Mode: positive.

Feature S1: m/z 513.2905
111.080, 254 C7H11O+; 129.065, 385 C5H9N2O2+; 147.075, 58 C5H11N2O3+; 240.121, 69; 257.150, 999 C12H21N2O4+; 258.151, 150
Annotation: Ion formula C24H41N4O8+; adduct and structure open. Retention time: 2.9 min.

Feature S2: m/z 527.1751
149.013, 65; 155.070, 65 C8H11O3+; 181.049, 999 C9H9O4+; 182.054, 145; 184.067, 68; 185.080, 395 C9H13O4+; 199.059, 139 C9H11O5+; 223.134, 73 C13H19O3+; 243.930, 68; 275.098, 69 C8H19O10+; 276.091, 69; 279.231, 67; 290.060, 75; 325.092, 72 C15H17O8+; 343.101, 228 C15H19O9+; 344.110, 121; 417.113, 72; 525.308, 72
Annotation: Ion C24H31O13+, likely [M+H]+ of C24H30O13; structure open. Retention time: 3.4 min.
Ranked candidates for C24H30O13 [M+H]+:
0.20 COc1cc(C(=O)OCC2OC(Oc3cc(OC)c(OC)c(OC)c3)C(O)C(O)C2O)cc(OC)c1O
0.13 COc1cc(OC)c(OC2OC(COC(=O)c3cc(OC)c(O)c(OC)c3)C(O)C(O)C2O)c(OC)c1 (in silico)
0.67 none of these

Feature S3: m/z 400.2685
85.029, 40 C4H5O2+; 86.033, 35; 86.099, 39; 95.090, 37; 97.973, 41; 99.080, 80 C6H11O+; 115.106, 39; 144.101, 40 C7H14NO2+; 145.046, 49; 163.075, 41 C10H11O2+; 163.149, 36 C12H19+; 197.151, 56; 227.072, 49; 237.111, 42; 301.113, 39; 341.204, 36; 391.239, 39; 400.269, 999 C21H38NO6+ precursor
Annotation: Fragments are those of a acylcarnitine. Mass fits CAR 14:2;O2, C21H37NO6, as [M+H]+. The places of the oxygens and of any double bond are not determined. Retention time: 3.8 min.

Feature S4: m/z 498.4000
101.093, 115; 108.847, 88; 115.112, 477 C7H15O+; 117.091, 234 C6H13O2+; 173.116, 118 C9H17O3+; 173.153, 999 C10H21O2+; 174.160, 275; 175.133, 217 C9H19O3+; 176.137, 84; 191.163, 89 C10H23O3+; 231.194, 361 C13H27O3+; 233.177, 116; 249.202, 111; 336.218, 83; 481.372, 984 C25H53O8+; 482.370, 397 C24H52NO8+; 483.376, 122; 498.398, 971 C25H56NO8+ precursor
Annotation: Ion formula C25H56NO8+; adduct and structure open. Likely class: Organooxygen compounds. Retention time: 6.2 min.

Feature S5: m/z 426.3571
85.029, 110 C4H5O2+; 95.088, 18; 100.113, 11 C6H14N+; 107.089, 12; 135.115, 20; 141.089, 11; 144.099, 29; 145.107, 12; 182.165, 12; 195.175, 12 C13H23O+; 205.197, 16; 255.168, 16; 283.191, 14 C16H27O4+; 297.208, 21 C17H29O4+; 298.215, 11; 311.248, 13; 367.283, 29 C22H39O4+; 426.358, 999 C25H48NO4+ precursor
Annotation: Ion formula C25H48NO4+; adduct and structure open. Likely class: Fatty Acyls. Retention time: 6.5 min.

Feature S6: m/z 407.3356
85.098, 93; 89.060, 514; 99.113, 88; 111.117, 121 C8H15+; 113.134, 83; 133.086, 967; 134.088, 82; 151.097, 158 C6H15O4+; 169.195, 132 C12H25+; 177.112, 215; 195.119, 70; 213.220, 74; 239.149, 602 C10H23O6+; 240.150, 144; 257.250, 149; 301.275, 74; 363.323, 86; 407.336, 999 C22H47O6+ precursor
Annotation: Formula C22H46O6, ion [M+H]+. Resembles Laureth-5 (CCCCCCCCCCCCOCCOCCOCCOCCOCCO) but not peak for peak; possibly an isomer. Chain isomers are possible. Retention time: 6.9 min.

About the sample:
Source: Homo sapiens
Mass spectrometer: maXis
Clinical group: healthy
Time: week 9
Method: C18 positive ESI, maXis Q-TOF
Treatment: personal products resumed
Material: skin swab, Armpit
Project: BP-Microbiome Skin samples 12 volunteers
